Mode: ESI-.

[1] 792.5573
Abundant (33-100%): [283.2649 [C18H35O2-], 329.2485 [C22H33O2-]]
Less abundant (8-33%): [98.9843, 114.9725, 139.8421, 285.2603 [C21H33-], 600.8663]
Identity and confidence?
Ion C45H79NO8P-, likely [M-H]- of C45H80NO8P; structure open. Likely class: Glycerophospholipids. It comes off at 11.0 min.

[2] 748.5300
Abundant (33-100%): [303.2331 [C20H31O2-], 329.2497 [C22H33O2-]]
Less abundant (8-33%): [61.0007, 78.9577, 98.9934, 140.0100]
Which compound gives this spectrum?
Ion C43H75NO7P-, likely [M-H]- of C43H76NO7P; structure open. It comes off at 10.3 min.

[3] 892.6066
Abundant (33-100%): [297.2802 [C19H37O2-], 327.2334 [C22H31O2-]]
Less abundant (8-33%): [283.2414, 302.1930 [C22H24N-]]
What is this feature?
Ion formula probably C50H87NO10P-. It comes off at 10.6 min.

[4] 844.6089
Abundant (33-100%): [279.2327 [C18H31O2-], 297.2800 [C19H37O2-]]
Less abundant (8-33%): [61.0044]
Low abundance (0-8%): [146.1339, 395.1798 [C24H28O3P-], 707.5246 [C38H76O9P-]]
What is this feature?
Ion C46H87NO10P-, likely [M+HCOO]- of C45H86NO8P; structure open. Likely class: Glycerophospholipids. It comes off at 11.0 min.

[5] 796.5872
Abundant (33-100%): [283.2644 [C18H35O2-], 305.2487 [C20H33O2-]]
Low abundance (0-8%): [61.0007, 78.9580, 168.0426, 224.0679]
Identity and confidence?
Ion C45H83NO8P-, likely [M-H]- of C45H84NO8P; structure open. It comes off at 10.8 min.
Structure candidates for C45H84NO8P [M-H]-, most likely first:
22% CCCCCCCCC=CCC=CCC=CCCCC(=O)OC(COC(=O)CCCCCCCCCCCCCCCCC)COP(=O)(O)OCCN(C)C
6% CCCCCCCCC=CCC=CCC=CCCCC(=O)OCC(COP(=O)(O)OCCN(C)C)OC(=O)CCCCCCCCCCCCCCCCC
72% other

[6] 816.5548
Abundant (33-100%): [309.2800 [C20H37O2-]]
Less abundant (8-33%): [60.9995, 78.9582, 140.0111 [C6H4O4-•], 232.1340 [C14H18NO2-], 240.1423, 269.3288, 279.2339 [C18H31O2-], 283.2440 [C21H31-], 293.8958, 302.2390, 327.2337 [C22H31O2-], 455.3563 [C30H47O3-], 538.1230, 792.2497]
What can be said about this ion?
Lipid: PE 20:1_22:6 (C47H80NO8P, [M-H]-). Chain lengths come from the fragments; sn-positions and double-bond positions are open. It comes off at 10.4 min.

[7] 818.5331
Abundant (33-100%): [303.2326]
Less abundant (8-33%): [61.0067, 78.9579, 140.0111, 311.2965 [C20H39O2-], 464.3152]
Low abundance (0-8%): [59.0124, 115.0229, 120.8448, 160.9788, 196.0378, 217.2434, 327.2331, 397.1632, 496.1837, 711.0173]
Best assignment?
Lipid PE O-38:5 (C43H78NO7P, [M-H+HCOONa]-); chains and positions are not fixed. Another ion of the same compound would help confirm this. It comes off at 11.0 min.

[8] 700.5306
Abundant (33-100%): [281.2485 [C18H33O2-]]
Less abundant (8-33%): [255.2335 [C16H31O2-]]
Low abundance (0-8%): [61.0025, 78.9575, 140.0105, 436.2796]
Annotation?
Ion C39H75NO7P-, likely [M-H]- of C39H76NO7P; structure open. It comes off at 11.0 min.

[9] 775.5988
Abundant (33-100%): [78.9578, 168.0422, 715.5753 [C40H80N2O6P- loss of C2H4O2]]
Less abundant (8-33%): [61.0004]
Low abundance (0-8%): [67.0426, 112.9507]
Identity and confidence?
Fragments are those of a sphingomyelin. Mass fits SM 36:1;O2, C41H83N2O6P, as [M+HCOO]-. It comes off at 10.5 min.

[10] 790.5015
Abundant (33-100%): [283.2638, 303.2336 [C20H31O2-], 327.2329]
Less abundant (8-33%): [60.9969, 78.9578, 140.0108, 145.8171, 196.0373 [C3H12NNaO5P-], 207.0401, 234.9552, 281.2477 [C16H34NaO2-], 329.2470 [C20H34NaO2-], 492.5714]
What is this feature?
Lipid PE O-36:5 (C41H74NO7P, [M-H+HCOONa]-); chains and positions are not fixed. Another ion of the same compound would help confirm this. It comes off at 10.3 min.

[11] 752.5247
Abundant (33-100%): [269.2489 [C17H33O2-], 303.2329 [C20H31O2-]]
Less abundant (8-33%): [60.9979, 61.0009, 66.9237, 78.9578, 140.0108, 196.0366, 259.2425, 278.0446 [C9H13NO7P-]]
Low abundance (0-8%): [644.0905]
Which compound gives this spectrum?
PE 17:0_20:4, C42H76NO8P, [M-H]-; phosphatidylethanolamine by its class-specific fragments. Double-bond positions are not determined. It comes off at 10.3 min.

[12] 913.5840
Abundant (33-100%): [78.9579, 152.9955 [C3H6O5P-], 241.0120 [C6H10O8P-], 303.2342 [C20H31O2-], 311.2955 [C20H39O2-]]
Less abundant (8-33%): [96.9685, 223.0025 [C6H8O7P-], 259.2426, 302.2339, 447.2886 [C23H44O6P-], 609.3352, 913.5758 [precursor]]
Low abundance (0-8%): [113.0727, 114.1261, 122.8944, 307.6792, 389.3254, 494.1048, 706.7370]
What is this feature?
Lipid: PI 20:0_20:4 (C49H87O13P, [M-H]-). It comes off at 10.6 min.

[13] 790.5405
Abundant (33-100%): [283.2673, 327.2324 [C15H36O5P-]]
Less abundant (8-33%): [61.0009, 140.0111 [C6H4O4-•], 525.5034]
Best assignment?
Fragments are those of a phosphatidylethanolamine. Mass fits PE 18:0_22:6, C45H78NO8P, as [M-H]-. Chain lengths come from the fragments; sn-positions and double-bond positions are open. It comes off at 10.4 min.

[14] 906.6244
Abundant (33-100%): [283.2424, 311.2954 [C20H39O2-], 327.2334 [C22H31O2-]]
Less abundant (8-33%): [78.9579, 115.1020, 168.0428 [C4H11NO4P-], 599.0727]
What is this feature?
Ion C51H89NO10P-, likely [M+HCOO]- of C50H88NO8P; structure open. It comes off at 10.9 min.

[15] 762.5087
Abundant (33-100%): [60.9993, 255.2336 [C16H31O2-], 327.2328]
Less abundant (8-33%): [73.0741, 212.9809 [C4H6O8P-], 283.2424, 494.8177]
What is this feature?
Lipid PE 38:6 (C43H74NO8P, [M-H]-); chains and positions are not fixed. It comes off at 10.4 min.

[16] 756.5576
Abundant (33-100%): [279.2331 [C18H31O2-]]
Less abundant (8-33%): [61.0050, 297.2802 [C19H37O2-], 302.2382]
Low abundance (0-8%): [78.9578, 140.0116 [C2H7NO4P-], 174.9902, 295.2621, 628.9203, 704.3936, 714.6309]
What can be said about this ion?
Level 3: PE 18:2_19:0 | C42H80NO8P | [M-H]-. Double-bond positions are not determined. It comes off at 11.0 min.

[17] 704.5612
Abundant (33-100%): [255.2329 [C16H31O2-]]
Low abundance (0-8%): [61.0012, 466.3309]
Identity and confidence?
Composition C39H79NO7P-; not identified further. Likely class: Glycerophospholipids. It comes off at 10.9 min.

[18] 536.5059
Abundant (33-100%): [237.2224 [C16H29O-], 280.2649 [C18H34NO-]]
Less abundant (8-33%): [254.2490 [C16H32NO-], 255.2331 [C16H31O2-], 263.2383 [C18H31O-], 296.2603 [C18H34NO2-], 536.5048 [precursor]]
Low abundance (0-8%): [218.8300, 253.2532, 266.2497, 488.4846 [C33H62NO- loss of CH4O2], 504.4805 [C33H62NO2- loss of CH4O], 506.4938 [C33H64NO2- loss of CH2O]]
Best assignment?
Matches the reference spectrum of Cer 34:1;O2: C34H67NO3, ion [M-H]-. Sum composition; the individual chains are not resolved. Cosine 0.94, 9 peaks. It comes off at 10.6 min.

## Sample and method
Source: Mus musculus
Mass spectrometer: Thermo Q Exactive HF-X Orbitrap
Study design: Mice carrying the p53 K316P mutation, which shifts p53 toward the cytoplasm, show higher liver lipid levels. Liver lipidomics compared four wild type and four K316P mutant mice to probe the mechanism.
Material: liver
Strain: C57BL/6J
Extract: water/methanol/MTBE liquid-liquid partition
Genotype: wild type
Method: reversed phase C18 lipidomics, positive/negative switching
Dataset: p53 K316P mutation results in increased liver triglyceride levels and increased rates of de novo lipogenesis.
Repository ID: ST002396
